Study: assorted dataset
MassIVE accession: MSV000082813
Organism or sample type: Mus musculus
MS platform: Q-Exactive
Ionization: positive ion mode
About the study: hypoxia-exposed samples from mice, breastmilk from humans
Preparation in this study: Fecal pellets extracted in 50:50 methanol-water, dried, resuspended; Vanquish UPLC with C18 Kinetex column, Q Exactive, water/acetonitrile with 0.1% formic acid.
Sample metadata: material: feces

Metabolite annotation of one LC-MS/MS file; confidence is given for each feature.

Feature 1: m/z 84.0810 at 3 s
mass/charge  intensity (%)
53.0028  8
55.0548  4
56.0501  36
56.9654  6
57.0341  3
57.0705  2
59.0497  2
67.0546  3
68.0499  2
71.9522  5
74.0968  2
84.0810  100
The ion is C5H10N+. Confidence 1.00.

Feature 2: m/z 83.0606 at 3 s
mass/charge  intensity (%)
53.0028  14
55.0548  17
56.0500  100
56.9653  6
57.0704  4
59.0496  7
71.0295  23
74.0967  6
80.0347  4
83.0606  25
Likely formula C4H6N2 ([M+H]+, ion C4H7N2+). Confidence 0.97.
Possible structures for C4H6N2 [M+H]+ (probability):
Fomepizole, Cc1cn[nH]c1 0.32
4-methylimidazole, Cc1cnc[nH]1 0.06
something else 0.62

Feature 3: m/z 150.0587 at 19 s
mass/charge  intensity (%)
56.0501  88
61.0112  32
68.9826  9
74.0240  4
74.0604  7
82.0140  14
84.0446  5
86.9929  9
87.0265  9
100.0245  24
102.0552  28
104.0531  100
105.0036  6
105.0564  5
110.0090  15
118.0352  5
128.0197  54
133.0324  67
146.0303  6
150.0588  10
C5H11NO2S, [M+H]+: Methionine or an isomer (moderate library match). CSCCC(N)C(=O)O

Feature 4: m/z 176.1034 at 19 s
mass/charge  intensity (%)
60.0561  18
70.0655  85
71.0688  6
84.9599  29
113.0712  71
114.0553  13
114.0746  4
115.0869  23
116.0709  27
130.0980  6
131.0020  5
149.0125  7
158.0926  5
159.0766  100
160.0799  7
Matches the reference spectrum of Citrulline. Formula C6H13N3O3, ion [M+H]+, structure C(CCNC(=N)O)C(N)C(=O)O. A positional isomer or stereoisomer could give the same spectrum.

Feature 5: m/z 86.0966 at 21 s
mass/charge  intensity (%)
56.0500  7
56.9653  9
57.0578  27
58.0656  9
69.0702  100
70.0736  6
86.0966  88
The ion is C5H12N+. Confidence 1.00.

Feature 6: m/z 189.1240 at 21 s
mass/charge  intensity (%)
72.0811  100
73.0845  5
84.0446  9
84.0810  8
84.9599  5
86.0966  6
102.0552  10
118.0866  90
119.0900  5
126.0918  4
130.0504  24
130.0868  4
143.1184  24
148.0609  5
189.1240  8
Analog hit: Gly-Val | CC(C)C(NC(=O)CN)C(=O)O | [M+H]+ | delta +14.0157 | +CH2. So [M+H]+ of C8H16N2O3. The scaffold is a hypothesis.

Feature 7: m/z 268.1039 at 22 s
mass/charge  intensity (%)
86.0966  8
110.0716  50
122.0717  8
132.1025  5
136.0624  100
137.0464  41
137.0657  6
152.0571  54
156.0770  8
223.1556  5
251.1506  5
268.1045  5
Likely formula C10H13N5O4 ([M+H]+, ion C10H14N5O4+). Class: Purine nucleosides. Confidence 0.98.
Possible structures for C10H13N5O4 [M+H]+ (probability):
2'-Deoxyguanosine, N=c1nc(O)c2ncn(C3CC(O)C(CO)O3)c2[nH]1 0.14
something else 0.86

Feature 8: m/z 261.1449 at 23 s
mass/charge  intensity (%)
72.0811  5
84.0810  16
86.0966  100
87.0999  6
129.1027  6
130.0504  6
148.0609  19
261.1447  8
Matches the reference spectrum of Leu-Glu. Formula C11H20N2O5, ion [M+H]+, structure CC(C)CC(N)C(=O)NC(CCC(=O)O)C(=O)O. No standard was run, so an isomer is possible. Class: Organic acids and derivatives / Carboxylic acids and derivatives.

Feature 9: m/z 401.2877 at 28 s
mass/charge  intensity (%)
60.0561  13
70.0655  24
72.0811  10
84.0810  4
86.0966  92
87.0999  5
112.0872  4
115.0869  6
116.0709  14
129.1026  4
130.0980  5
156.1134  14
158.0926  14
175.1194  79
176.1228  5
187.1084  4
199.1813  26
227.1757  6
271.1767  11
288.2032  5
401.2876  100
isoleucylleucylarginine, CCC(C)C(N)C(=O)NC(CC(C)C)C(=O)NC(CCCN=C(N)N)C(=O)O or a close isomer (C18H36N6O4, [M+H]+). Class: Polypeptides. Confidence 0.97.
Possible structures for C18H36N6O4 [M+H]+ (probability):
leucylleucylarginine, CC(C)CC(N)C(=O)NC(CC(C)C)C(=O)NC(CCCN=C(N)N)C(=O)O 0.30
isoleucylleucylarginine, CCC(C)C(N)C(=O)NC(CC(C)C)C(=O)NC(CCCN=C(N)N)C(=O)O 0.04
leucylisoleucylarginine, CCC(C)C(NC(=O)C(N)CC(C)C)C(=O)NC(CCCN=C(N)N)C(=O)O 0.03
something else 0.63

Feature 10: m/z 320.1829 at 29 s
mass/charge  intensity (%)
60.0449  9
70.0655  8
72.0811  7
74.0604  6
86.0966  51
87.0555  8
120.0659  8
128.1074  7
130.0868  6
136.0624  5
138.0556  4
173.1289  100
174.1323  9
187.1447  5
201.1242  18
Likely formula C13H25N3O6 ([M+H]+, ion C13H26N3O6+). Confidence 0.97.
Possible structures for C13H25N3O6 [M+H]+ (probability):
Ser-Leu-Thr, CC(C)CC(NC(=O)C(N)CO)C(=O)NC(C(=O)O)C(C)O 0.30
Ser-Ile-Thr, CCC(C)C(NC(=O)C(N)CO)C(=O)NC(C(=O)O)C(C)O 0.12
something else 0.58

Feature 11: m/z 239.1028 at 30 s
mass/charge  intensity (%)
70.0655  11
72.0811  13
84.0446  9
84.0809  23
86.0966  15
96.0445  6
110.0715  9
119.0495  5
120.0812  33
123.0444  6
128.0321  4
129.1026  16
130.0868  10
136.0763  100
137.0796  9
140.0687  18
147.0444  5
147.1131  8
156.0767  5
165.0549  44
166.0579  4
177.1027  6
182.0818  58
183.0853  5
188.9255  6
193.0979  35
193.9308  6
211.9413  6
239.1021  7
[M+H]+ of C11H14N2O4. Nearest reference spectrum Gly-Tyr, NCC(O)=NC(Cc1ccc(O)cc1)C(=O)O; the fit is partial, so an isomer is as likely.

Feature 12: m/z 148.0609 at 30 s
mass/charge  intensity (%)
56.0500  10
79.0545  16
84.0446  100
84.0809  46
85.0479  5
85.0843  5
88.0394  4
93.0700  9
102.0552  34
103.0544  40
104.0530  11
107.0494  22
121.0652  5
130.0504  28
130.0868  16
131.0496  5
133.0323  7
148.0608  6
[M+H]+ of C5H9NO4: glutamic acid, NC(CCC(=O)O)C(=O)O. Class: Carboxylic acids and derivatives. Confidence 0.96.
Possible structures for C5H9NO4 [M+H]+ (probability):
glutamic acid, NC(CCC(=O)O)C(=O)O 0.96
something else 0.04

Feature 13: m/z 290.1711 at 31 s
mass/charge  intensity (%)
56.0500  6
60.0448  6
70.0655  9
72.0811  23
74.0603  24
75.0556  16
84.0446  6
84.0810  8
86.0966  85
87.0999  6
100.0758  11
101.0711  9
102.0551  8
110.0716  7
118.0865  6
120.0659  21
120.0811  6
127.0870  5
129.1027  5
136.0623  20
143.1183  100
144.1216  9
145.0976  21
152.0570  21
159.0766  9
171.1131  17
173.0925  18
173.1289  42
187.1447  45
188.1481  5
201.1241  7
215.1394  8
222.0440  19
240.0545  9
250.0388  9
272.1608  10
Likely formula C12H23N3O5 ([M+H]+, ion C12H24N3O5+). Confidence 0.96.
Possible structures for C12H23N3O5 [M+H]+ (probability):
Gly-Ile-Thr, CCC(C)C(NC(=O)CN)C(=O)NC(C(=O)O)C(C)O 0.23
Gly-Leu-Thr, CC(C)CC(NC(=O)CN)C(=O)NC(C(=O)O)C(C)O 0.05
something else 0.72

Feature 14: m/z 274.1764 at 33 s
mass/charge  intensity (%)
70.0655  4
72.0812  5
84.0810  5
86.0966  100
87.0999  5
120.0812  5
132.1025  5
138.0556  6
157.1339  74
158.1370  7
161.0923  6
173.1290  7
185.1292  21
Likely formula C12H23N3O4 ([M+H]+, ion C12H24N3O4+). Confidence 0.97.
Possible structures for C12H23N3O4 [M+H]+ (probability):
Ile-Ala-Ala, CCC(C)C(N)C(=O)NC(C)C(=O)NC(C)C(=O)O 0.15
Leu-Ala-Ala, CC(C)CC(N)C(=O)NC(C)C(=O)NC(C)C(=O)O 0.11
something else 0.74

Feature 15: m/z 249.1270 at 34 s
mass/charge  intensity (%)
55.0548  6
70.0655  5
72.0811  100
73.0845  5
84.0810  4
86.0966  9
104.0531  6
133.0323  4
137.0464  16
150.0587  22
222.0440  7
Level 3: C10H20N2O3S | [M+H]+ | CSCCC(NC(=O)C(N)C(C)C)C(=O)O or isomer

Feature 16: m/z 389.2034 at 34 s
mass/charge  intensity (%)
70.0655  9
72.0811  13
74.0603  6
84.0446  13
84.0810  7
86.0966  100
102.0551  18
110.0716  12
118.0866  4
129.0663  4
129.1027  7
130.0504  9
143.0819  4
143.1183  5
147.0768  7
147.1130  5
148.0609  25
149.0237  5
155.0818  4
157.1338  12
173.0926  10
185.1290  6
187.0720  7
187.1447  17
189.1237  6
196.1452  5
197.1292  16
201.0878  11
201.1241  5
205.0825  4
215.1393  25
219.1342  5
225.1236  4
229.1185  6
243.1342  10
Likely formula C16H28N4O7 ([M+H]+, ion C16H29N4O7+). Class: Polypeptides. Confidence 0.98.

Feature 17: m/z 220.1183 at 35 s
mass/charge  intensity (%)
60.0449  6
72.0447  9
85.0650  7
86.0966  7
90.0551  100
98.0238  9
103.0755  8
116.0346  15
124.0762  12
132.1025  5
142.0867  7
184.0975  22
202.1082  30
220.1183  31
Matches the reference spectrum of pantothenic acid. Formula C9H17NO5, ion [M+H]+, structure CC(C)(CO)C(O)C(=O)NCCC(=O)O. Stereochemistry is not determined.

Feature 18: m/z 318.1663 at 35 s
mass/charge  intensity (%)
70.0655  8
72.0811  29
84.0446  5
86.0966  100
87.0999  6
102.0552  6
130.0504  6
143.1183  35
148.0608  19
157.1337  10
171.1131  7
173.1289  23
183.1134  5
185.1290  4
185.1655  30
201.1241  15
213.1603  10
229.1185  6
Likely formula C13H23N3O6 ([M+H]+, ion C13H24N3O6+). Class: Polypeptides. Confidence 0.99.
